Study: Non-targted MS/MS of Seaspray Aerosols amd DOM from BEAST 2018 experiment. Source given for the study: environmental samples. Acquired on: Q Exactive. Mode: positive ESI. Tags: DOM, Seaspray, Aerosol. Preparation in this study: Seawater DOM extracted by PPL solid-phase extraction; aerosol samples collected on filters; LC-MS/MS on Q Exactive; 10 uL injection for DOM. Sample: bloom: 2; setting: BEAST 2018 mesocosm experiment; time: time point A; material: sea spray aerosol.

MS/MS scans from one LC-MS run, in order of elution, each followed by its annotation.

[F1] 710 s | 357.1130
- S (30-100%): 297.0926 [C12H18NaO7+ (loss of C2H4O2)]	327.1756	357.1114 [precursor]
- M (10-30%): 159.0642 [C7H11O4+]
- W (0-10%): 83.0849 [C6H11+]	117.0534 [C5H9O3+]	185.1516 [C11H21O2+]	237.0715 [C10H14NaO5+]	297.1638
-> C14H22NaO9+; most likely C14H22O9 as [M+Na]+. No structure assigned.
Chance of each structure for C14H22O9 [M+Na]+: 0.37 [2-acetyloxy-3-(2,3-diacetyloxypropoxy)propyl] acetate, CC(=O)OCC(COCC(COC(C)=O)OC(C)=O)OC(C)=O; 0.12 CC(=O)OCC(COC(C)=O)OC(COC(C)=O)COC(C)=O; 0.09 CC(=O)OCC(COC(C)=O)OCC(COC(C)=O)OC(C)=O; 0.03 CC(=O)OC(OC(C)=O)C(C)OC(C)C(OC(C)=O)OC(C)=O; 0.39 something else

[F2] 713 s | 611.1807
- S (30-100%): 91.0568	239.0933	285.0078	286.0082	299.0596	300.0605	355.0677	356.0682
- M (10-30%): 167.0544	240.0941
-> Unknown.

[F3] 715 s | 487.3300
- S (30-100%): 319.1436 [C18H24O3P+]	375.2060 [C22H32O3P+]	431.2682 [C26H40O3P+ (loss of C4H8)]
- M (10-30%): 263.0815 [C14H16O3P+]
- W (0-10%): 487.3322 [precursor]
-> C30H48O3P+; most likely C30H47O3P as [M+H]+. No structure assigned.
Chance of each structure for C30H47O3P [M+H]+: 0.08 CCP(=O)(Oc1ccc(C(C)(C)C)cc1C(C)(C)C)Oc1ccc(C(C)(C)C)cc1C(C)(C)C (in silico); 0.06 bis(2,4-ditert-butyl-6-methylphenyl) hydrogen phosphite, Cc1cc(C(C)(C)C)cc(C(C)(C)C)c1OP(O)Oc1c(C)cc(C(C)(C)C)cc1C(C)(C)C; 0.04 bis(2,4-ditert-butylphenyl) ethyl phosphite, CCOP(Oc1ccc(C(C)(C)C)cc1C(C)(C)C)Oc1ccc(C(C)(C)C)cc1C(C)(C)C; 0.04 bis(2,6-ditert-butyl-4-methylphenyl) hydrogen phosphite, Cc1cc(C(C)(C)C)c(OP(O)Oc2c(C(C)(C)C)cc(C)cc2C(C)(C)C)c(C(C)(C)C)c1; 0.78 something else

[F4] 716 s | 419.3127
- S (30-100%): 85.1007 [C6H13+]	107.0484 [C7H7O+]	149.0224 [C8H5O3+]
- W (0-10%): 127.1471 [C9H19+]	149.0584 [C9H9O2+]
-> The ion is C26H43O4+.

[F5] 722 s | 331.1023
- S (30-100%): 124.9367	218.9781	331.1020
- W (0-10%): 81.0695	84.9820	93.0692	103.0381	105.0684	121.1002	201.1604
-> No annotation.

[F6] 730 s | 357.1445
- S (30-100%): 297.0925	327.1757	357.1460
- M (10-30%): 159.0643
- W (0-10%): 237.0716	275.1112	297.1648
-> No confident match or formula.

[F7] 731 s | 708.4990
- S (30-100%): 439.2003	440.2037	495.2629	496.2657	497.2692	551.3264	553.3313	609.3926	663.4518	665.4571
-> No confident match or formula.

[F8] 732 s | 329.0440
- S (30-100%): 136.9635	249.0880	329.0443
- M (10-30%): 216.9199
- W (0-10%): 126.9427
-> Not annotated.

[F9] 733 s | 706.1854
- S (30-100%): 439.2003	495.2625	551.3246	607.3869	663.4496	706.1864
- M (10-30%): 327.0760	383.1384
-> Unknown.

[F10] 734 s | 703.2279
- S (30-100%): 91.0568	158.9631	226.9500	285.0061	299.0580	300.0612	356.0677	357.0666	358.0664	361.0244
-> Unknown.

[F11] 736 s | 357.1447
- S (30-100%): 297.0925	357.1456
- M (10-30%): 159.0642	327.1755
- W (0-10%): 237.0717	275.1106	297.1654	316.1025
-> Unassigned.

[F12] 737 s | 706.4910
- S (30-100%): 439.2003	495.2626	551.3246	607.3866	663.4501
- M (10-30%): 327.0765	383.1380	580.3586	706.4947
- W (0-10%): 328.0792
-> Not annotated.

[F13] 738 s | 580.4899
- S (30-100%): 149.0951 [C10H13O+]	229.1572 [C16H21O+]	247.1676 [C16H23O2+]	257.1519 [C17H21O2+]	275.1623 [C17H23O3+]	293.1728 [C17H25O4+]	517.4574 [C34H61O3+ (loss of CH5NO2)]
- M (10-30%): 191.1055 [C12H15O2+]	201.1622 [C15H21+]	311.1833 [C17H27O5+]
-> C35H66NO5+; most likely C35H62O5 as [M+NH4]+. No structure assigned.

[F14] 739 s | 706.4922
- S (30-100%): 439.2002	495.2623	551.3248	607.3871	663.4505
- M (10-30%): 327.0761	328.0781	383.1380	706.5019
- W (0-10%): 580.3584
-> Not annotated.

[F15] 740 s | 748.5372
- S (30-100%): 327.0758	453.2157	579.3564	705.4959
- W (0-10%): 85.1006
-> No confident match or formula.

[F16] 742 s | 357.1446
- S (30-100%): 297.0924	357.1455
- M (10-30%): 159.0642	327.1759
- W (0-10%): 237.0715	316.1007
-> No confident match or formula.

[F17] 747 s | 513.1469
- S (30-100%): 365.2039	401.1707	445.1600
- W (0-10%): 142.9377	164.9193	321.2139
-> Unassigned.

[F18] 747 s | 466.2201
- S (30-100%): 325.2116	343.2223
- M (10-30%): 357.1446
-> No confident match or formula.

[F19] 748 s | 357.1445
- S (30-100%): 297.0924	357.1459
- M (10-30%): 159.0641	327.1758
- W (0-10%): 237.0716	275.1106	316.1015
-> No confident match or formula.

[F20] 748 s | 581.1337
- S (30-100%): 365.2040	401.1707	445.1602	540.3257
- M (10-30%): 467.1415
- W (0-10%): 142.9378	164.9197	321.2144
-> No confident match or formula.

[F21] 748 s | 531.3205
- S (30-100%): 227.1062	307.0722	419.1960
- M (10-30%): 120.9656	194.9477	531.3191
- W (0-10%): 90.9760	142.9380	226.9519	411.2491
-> Unassigned.

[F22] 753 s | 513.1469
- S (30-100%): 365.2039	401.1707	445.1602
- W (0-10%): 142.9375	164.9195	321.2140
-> No annotation.

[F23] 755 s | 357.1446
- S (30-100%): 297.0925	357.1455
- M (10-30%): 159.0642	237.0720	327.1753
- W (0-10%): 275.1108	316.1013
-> No confident match or formula.

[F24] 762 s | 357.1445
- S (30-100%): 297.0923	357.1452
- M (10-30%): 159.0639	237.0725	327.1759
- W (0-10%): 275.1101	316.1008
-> No confident match or formula.

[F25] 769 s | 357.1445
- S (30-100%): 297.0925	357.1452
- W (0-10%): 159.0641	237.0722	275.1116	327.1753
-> No confident match or formula.

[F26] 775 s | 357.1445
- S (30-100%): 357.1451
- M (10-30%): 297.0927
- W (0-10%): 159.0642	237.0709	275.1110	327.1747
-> No confident match or formula.

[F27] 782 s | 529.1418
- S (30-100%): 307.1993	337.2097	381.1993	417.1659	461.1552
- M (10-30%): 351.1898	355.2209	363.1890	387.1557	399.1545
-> Unassigned.

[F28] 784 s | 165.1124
- S (30-100%): 107.0597 [C6H7N2+ (loss of C2H6N2)]	124.0862 [C6H10N3+ (loss of C2H3N)]	148.0859 [C8H10N3+ (loss of NH3)]	165.1125 [precursor]
- M (10-30%): 83.0600 [C4H7N2+ (loss of C4H6N2)]
-> The ion is C8H13N4+.
